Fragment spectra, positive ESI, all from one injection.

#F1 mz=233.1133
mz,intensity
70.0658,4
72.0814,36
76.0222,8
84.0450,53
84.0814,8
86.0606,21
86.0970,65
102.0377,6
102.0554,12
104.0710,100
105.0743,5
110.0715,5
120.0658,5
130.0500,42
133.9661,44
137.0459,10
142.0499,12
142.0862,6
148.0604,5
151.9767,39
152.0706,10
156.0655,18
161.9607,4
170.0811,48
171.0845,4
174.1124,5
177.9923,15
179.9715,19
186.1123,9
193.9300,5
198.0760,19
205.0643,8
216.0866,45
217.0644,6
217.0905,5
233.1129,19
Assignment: Likely formula C9H16N2O5 ([M+H]+, ion C9H17N2O5+). Likely class: Carboxylic acids and derivatives. Elutes at 0.3 min.
Assigned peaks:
- 70.0658: C4H8N+
- 72.0814: C4H10N+
- 84.0450: C4H6NO+
- 84.0814: C5H10N+
- 86.0606: C4H8NO+
- 86.0970: C5H12N+
- 102.0554: C4H8NO2+
- 104.0710: C4H10NO2+
- 120.0658: C4H10NO3+
- 130.0500: C5H8NO3+
- 142.0499: C6H8NO3+ (loss of C3H9NO2)
- 142.0862: C7H12NO2+ (loss of C2H5NO3)
- 148.0604: C5H10NO4+ (loss of C4H7NO)
- 152.0706: C8H10NO2+ (loss of CH7NO3)
- 156.0655: C7H10NO3+ (loss of C2H7NO2)
- 170.0811: C8H12NO3+ (loss of CH5NO2)
- 174.1124: C8H16NO3+ (loss of CHNO2)
- 198.0760: C9H12NO4+ (loss of H2O + NH3)
- 216.0866: C9H14NO5+ (loss of NH3)
- 233.1129: C9H17N2O5+ precursor

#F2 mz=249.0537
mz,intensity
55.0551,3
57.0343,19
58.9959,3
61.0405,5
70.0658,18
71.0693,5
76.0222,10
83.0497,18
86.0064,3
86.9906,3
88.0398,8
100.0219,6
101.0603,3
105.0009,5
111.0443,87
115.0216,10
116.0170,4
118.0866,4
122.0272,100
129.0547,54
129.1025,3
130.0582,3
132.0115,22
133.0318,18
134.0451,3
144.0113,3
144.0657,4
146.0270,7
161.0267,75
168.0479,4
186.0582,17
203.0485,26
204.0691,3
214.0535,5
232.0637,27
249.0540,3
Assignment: Best ion formula, uncertain: C8H13N2O5S+. Elutes at 0.4 min.
Assigned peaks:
- 57.0343: C3H5O+
- 70.0658: C4H8N+
- 76.0222: C2H6NS+
- 83.0497: C5H7O+
- 88.0398: C3H6NO2+
- 100.0219: C4H6NS+
- 105.0009: C3H5O2S+
- 111.0443: C6H7O2+
- 115.0216: C5H7OS+
- 116.0170: C4H6NOS+
- 122.0272: C3H8NO2S+
- 129.0547: C6H9O3+
- 132.0115: C4H6NO2S+
- 133.0318: C5H9O2S+
- 144.0657: C6H10NO3+
- 146.0270: C5H8NO2S+
- 161.0267: C6H9O3S+ (loss of C2H4N2O2)
- 203.0485: C7H11N2O3S+ (loss of CH2O2)
- 249.0540: C8H13N2O5S+ precursor

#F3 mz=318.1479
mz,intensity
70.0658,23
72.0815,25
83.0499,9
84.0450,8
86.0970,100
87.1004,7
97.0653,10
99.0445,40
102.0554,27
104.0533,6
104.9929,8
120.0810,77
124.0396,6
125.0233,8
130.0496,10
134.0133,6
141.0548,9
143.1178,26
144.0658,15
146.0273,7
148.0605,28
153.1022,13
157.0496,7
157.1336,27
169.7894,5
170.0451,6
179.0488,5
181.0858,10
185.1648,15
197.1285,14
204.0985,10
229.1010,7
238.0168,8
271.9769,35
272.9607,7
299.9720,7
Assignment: Likely formula C13H23N3O4S ([M+H]+, ion C13H24N3O4S+). Likely class: Carboxylic acids and derivatives. Elutes at 0.5 min.
Assigned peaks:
- 70.0658: C4H8N+
- 72.0815: C4H10N+
- 83.0499: C5H7O+
- 84.0450: C4H6NO+
- 86.0970: C5H12N+
- 97.0653: C6H9O+
- 99.0445: C5H7O2+
- 102.0554: C4H8NO2+
- 104.0533: C4H10NS+
- 120.0810: C8H10N+
- 124.0396: C6H6NO2+
- 125.0233: C6H5O3+
- 130.0496: C5H8NO3+
- 141.0548: C7H9O3+
- 143.1178: C7H15N2O+
- 144.0658: C6H10NO3+
- 146.0273: C5H8NO2S+
- 148.0605: C5H10NO4+
- 153.1022: C8H13N2O+
- 157.0496: C7H9O4+
- 157.1336: C8H17N2O+
- 170.0451: C7H8NO4+
- 179.0488: C5H11N2O3S+
- 181.0858: C10H13O3+
- 185.1648: C10H21N2O+
- 197.1285: C10H17N2O2+
- 204.0985: C7H14N3O4+
- 229.1010: C10H17N2O2S+ (loss of C3H7NO2)

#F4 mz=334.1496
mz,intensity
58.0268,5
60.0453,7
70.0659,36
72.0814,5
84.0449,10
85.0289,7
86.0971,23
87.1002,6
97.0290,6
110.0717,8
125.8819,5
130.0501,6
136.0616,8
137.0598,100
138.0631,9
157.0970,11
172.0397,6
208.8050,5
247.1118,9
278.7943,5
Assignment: The ion is C14H24NO8+. Likely class: Organooxygen compounds. Elutes at 0.6 min.
Assigned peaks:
- 85.0289: C4H5O2+
- 97.0290: C5H5O2+
- 137.0598: C8H9O2+
- 172.0397: C10H6NO2+

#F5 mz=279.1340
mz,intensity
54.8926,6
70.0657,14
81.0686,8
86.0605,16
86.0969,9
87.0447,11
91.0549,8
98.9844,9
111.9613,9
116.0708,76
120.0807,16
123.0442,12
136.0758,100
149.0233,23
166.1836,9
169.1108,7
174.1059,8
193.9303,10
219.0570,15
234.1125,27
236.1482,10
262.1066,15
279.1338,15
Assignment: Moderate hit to tyrosyl-proline, NC(Cc1ccc(O)cc1)C(=O)N1CCCC1C(=O)O; C14H18N2O4 as [M+H]+. The formula is firmer than the structure. Compound class: Organic acids and derivatives > Carboxylic acids and derivatives. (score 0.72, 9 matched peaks). Elutes at 0.7 min.
Assigned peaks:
- 70.0657: C4H8N+
- 86.0969: C5H12N+
- 91.0549: C7H7+
- 116.0708: C5H10NO2+
- 120.0807: C8H10N+
- 136.0758: C8H10NO+
- 149.0233: C8H5O3+
- 234.1125: C13H16NO3+ (loss of CH3NO)
- 279.1338: C14H19N2O4+ precursor

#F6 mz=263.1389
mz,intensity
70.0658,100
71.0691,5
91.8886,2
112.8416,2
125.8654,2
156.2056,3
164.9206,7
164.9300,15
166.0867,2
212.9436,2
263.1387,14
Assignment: Likely formula C14H18N2O3 ([M+H]+, ion C14H19N2O3+). Elutes at 1.4 min.
Assigned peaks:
- 70.0658: C4H8N+
- 263.1387: C14H19N2O3+ precursor
Chance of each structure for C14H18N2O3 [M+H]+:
- 0.46 Prolylyphenylalanine, O=C(O)C(Cc1ccccc1)NC(=O)C1CCCN1
- 0.54 not listed

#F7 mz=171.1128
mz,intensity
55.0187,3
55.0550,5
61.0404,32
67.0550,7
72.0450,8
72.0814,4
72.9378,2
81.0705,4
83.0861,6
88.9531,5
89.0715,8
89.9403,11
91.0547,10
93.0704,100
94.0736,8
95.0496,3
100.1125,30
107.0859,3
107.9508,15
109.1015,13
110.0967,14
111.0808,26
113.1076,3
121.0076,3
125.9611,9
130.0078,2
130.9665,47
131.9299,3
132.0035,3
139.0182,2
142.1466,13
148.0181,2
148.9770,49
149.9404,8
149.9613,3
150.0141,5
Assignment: Likely formula C8H14N2O2 ([M+H]+, ion C8H15N2O2+). Elutes at 2.0 min.
Assigned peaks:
- 55.0550: C4H7+
- 67.0550: C5H7+
- 72.0450: C3H6NO+ (loss of C5H9NO)
- 72.0814: C4H10N+ (loss of C4H5NO2)
- 83.0861: C6H11+ (loss of C2H4N2O2)
- 89.0715: C3H9N2O+ (loss of C5H6O)
- 91.0547: C7H7+ (loss of CH8N2O2)
- 93.0704: C7H9+ (loss of CH6N2O2)
- 100.1125: C6H14N+ (loss of C2HNO2)
- 110.0967: C7H12N+ (loss of CH3NO2)
- 111.0808: C7H11O+ (loss of CH4N2O)

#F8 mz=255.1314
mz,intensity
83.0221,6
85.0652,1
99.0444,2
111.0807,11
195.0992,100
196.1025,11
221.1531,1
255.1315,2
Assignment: No confident match or formula. Elutes at 2.6 min.

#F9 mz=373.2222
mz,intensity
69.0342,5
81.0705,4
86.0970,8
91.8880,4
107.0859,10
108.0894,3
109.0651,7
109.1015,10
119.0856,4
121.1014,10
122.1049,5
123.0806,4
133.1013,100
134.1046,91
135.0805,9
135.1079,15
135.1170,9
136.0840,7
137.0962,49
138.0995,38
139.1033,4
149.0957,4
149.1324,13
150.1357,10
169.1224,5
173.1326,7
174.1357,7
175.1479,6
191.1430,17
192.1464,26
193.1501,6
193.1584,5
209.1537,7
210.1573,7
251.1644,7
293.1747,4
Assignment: Likely formula C19H32O7 ([M+H]+, ion C19H33O7+). Elutes at 2.9 min.
Assigned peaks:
- 69.0342: C4H5O+
- 81.0705: C6H9+
- 107.0859: C8H11+
- 109.0651: C7H9O+
- 109.1015: C8H13+
- 121.1014: C9H13+
- 123.0806: C8H11O+
- 133.1013: C10H13+
- 135.0805: C9H11O+
- 135.1170: C10H15+
- 137.0962: C9H13O+
- 149.1324: C11H17+
- 169.1224: C10H17O2+
- 173.1326: C13H17+
- 175.1479: C13H19+
- 191.1430: C13H19O+
- 193.1584: C13H21O+
- 209.1537: C13H21O2+
- 251.1644: C15H23O3+
- 293.1747: C17H25O4+ (loss of C2H8O3)

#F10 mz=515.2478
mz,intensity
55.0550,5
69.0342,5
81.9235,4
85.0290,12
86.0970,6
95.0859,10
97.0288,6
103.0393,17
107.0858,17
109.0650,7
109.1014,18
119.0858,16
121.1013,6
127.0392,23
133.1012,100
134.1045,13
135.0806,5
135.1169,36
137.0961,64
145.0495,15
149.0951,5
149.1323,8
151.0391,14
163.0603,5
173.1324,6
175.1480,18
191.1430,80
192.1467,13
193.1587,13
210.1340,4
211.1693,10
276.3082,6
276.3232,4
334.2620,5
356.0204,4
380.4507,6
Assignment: Likely formula C25H38O11 ([M+H]+, ion C25H39O11+). Likely class: Saccharolipids. Elutes at 3.2 min.
Assigned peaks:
- 55.0550: C4H7+
- 69.0342: C4H5O+
- 85.0290: C4H5O2+
- 95.0859: C7H11+
- 97.0288: C5H5O2+
- 103.0393: C4H7O3+
- 107.0858: C8H11+
- 109.0650: C7H9O+
- 109.1014: C8H13+
- 119.0858: C9H11+
- 121.1013: C9H13+
- 127.0392: C6H7O3+
- 133.1012: C10H13+
- 135.0806: C9H11O+
- 135.1169: C10H15+
- 137.0961: C9H13O+
- 145.0495: C6H9O4+
- 149.1323: C11H17+
- 151.0391: C8H7O3+
- 163.0603: C6H11O5+
- 173.1324: C13H17+
- 175.1480: C13H19+
- 191.1430: C13H19O+
- 193.1587: C13H21O+
- 211.1693: C13H23O2+
Chance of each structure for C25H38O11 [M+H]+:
- 0.08 CC1=CC(=O)CC(C)(C)C1C=CC(C)OC1OC(CO)C(O)C(OC(=O)CC(C)(O)CC(=O)O)C1O (in silico)
- 0.07 CC1=CC(=O)CC(C)(C)C1C=CC(C)OC1OC(COC(=O)CC(C)(O)CC(=O)O)C(O)C(O)C1O (in silico)
- 0.85 not listed

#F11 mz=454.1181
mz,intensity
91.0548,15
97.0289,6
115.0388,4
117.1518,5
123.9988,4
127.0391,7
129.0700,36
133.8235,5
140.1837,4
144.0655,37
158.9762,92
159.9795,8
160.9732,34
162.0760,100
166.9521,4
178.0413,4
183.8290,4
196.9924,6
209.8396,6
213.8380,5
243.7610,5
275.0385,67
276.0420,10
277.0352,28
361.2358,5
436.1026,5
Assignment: Likely formula C22H25Cl2NO5 ([M+H]+, ion C22H26Cl2NO5+). Elutes at 3.6 min.
Assigned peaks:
- 91.0548: C7H7+
- 97.0289: C5H5O2+
- 115.0388: C5H7O3+
- 127.0391: C6H7O3+
- 129.0700: C10H9+
- 144.0655: C6H10NO3+
- 158.9762: C7H5Cl2+
- 162.0760: C6H12NO4+
- 178.0413: C10H9ClN+
- 196.9924: C10H7Cl2+
- 275.0385: C16H13Cl2+
Chance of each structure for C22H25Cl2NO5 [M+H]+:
- 0.11 OCC1OC(NC2CCC(c3ccc(Cl)c(Cl)c3)c3ccccc32)C(O)C(O)C1O
- 0.04 O=C(CNC1CCC(c2ccc(Cl)c(Cl)c2)c2ccccc21)C(O)C(O)C(O)CO (in silico)
- 0.85 not listed

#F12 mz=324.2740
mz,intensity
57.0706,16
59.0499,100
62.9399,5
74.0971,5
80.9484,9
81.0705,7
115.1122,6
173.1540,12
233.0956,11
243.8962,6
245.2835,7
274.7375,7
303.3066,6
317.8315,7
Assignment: Likely formula C16H34O5 ([M+NH4]+, ion C16H38NO5+). Elutes at 4.5 min.
Assigned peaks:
- 57.0706: C4H9+
- 59.0499: C3H7O+
- 81.0705: C6H9+
- 115.1122: C7H15O+
- 173.1540: C10H21O2+
Chance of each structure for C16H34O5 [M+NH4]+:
- 0.30 CCCCOCC(C)OCC(C)OCC(C)OCC(C)O
- 0.21 3-[3-[3-(3-butoxypropoxy)propoxy]propoxy]propan-1-ol, CCCCOCCCOCCCOCCCOCCCO
- 0.07 2-[2-[2-(2-butoxypropoxy)propoxy]propoxy]propan-1-ol, CCCCOC(C)COC(C)COC(C)COC(C)CO
- 0.42 not listed

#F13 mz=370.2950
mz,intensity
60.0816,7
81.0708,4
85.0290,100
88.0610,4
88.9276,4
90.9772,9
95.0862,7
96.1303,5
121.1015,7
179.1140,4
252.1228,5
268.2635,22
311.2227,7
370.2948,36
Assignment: Lipid: CAR 14:1 (C21H39NO4, [M+H]+). Elutes at 4.7 min.
Assigned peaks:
- 60.0816: C3H10N+
- 81.0708: C6H9+
- 85.0290: C4H5O2+
- 95.0862: C7H11+
- 121.1015: C9H13+
- 268.2635: C17H34NO+
- 311.2227: C18H31O4+ (loss of C3H9N)
- 370.2948: C21H40NO4+ precursor

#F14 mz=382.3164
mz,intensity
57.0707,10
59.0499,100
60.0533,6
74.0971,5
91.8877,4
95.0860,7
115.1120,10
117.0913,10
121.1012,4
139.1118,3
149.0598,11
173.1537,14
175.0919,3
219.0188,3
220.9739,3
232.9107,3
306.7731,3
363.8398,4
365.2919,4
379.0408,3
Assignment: Likely formula C19H40O6 ([M+NH4]+, ion C19H44NO6+). Likely class: Organooxygen compounds. Elutes at 4.8 min.
Assigned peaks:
- 57.0707: C4H9+
- 59.0499: C3H7O+
- 95.0860: C7H11+
- 115.1120: C7H15O+
- 117.0913: C6H13O2+
- 173.1537: C10H21O2+
Chance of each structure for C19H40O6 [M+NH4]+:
- 0.21 5,8,11,14-tetramethyl-4,7,10,13,16-pentaoxaicosan-2-ol, CCCCOCC(C)OCC(C)OCC(C)OCC(C)OCC(C)O
- 0.10 CCCCOC(C)COC(C)COC(C)COC(C)COC(C)CO
- 0.06 CC(C)COC(C)COC(C)COC(C)COC(C)COC(C)CO
- 0.63 not listed

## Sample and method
Organism: Homo sapiens
Acquired on: Q Exactive
Study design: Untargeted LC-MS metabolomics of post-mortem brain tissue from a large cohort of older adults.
Material: brain tissue
Study: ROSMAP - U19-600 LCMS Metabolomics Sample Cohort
Tags: brain
